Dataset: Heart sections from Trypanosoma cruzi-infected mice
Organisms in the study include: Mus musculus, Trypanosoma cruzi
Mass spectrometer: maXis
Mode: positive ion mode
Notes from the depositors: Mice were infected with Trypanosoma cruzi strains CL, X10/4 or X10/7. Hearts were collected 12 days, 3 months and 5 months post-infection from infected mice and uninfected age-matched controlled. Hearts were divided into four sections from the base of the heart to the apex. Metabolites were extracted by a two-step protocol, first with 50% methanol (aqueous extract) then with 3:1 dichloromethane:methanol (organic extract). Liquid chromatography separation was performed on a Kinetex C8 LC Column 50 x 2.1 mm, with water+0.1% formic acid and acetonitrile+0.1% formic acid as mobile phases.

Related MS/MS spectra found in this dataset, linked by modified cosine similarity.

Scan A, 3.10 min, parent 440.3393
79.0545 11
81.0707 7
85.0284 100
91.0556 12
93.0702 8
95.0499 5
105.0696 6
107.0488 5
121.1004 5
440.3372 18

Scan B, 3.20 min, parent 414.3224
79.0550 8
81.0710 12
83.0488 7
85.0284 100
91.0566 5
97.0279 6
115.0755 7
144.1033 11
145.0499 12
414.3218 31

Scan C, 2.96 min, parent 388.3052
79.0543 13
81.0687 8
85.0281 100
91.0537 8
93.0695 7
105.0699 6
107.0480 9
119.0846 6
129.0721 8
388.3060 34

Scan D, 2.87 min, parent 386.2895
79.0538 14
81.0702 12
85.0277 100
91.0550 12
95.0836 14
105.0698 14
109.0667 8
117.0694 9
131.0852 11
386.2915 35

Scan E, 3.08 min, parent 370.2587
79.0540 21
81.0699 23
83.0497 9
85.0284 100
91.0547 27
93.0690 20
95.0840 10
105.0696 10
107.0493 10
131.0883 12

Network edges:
C - D: 2.0157 (+H2)
A - C: 52.0341 (+C4H4)
C - E: 18.0465 (+CH6)
A - B: 26.0169 (+C2H2)

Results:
C: Lipid: CAR 14:0;O (C21H41NO5, [M+H]+).
D: Peaks explained: 85.0277 C4H5O2+, 79.0538 C6H7+. Lipid: CAR 14:1;O (C21H39NO5, [M+H]+). Only the carbons, unsaturation and extra oxygens of the chain are known.
A: [M+H]+ of CAR 18:2;O, C25H45NO5 (rule-based lipid annotation). The places of the oxygens and of any double bond are not determined.
E: [M+H]+ of CAR 13:2;O, C20H35NO5 (rule-based lipid annotation).
B: Lipid: CAR 16:1;O (C23H43NO5, [M+H]+). Only the carbons, unsaturation and extra oxygens of the chain are known.
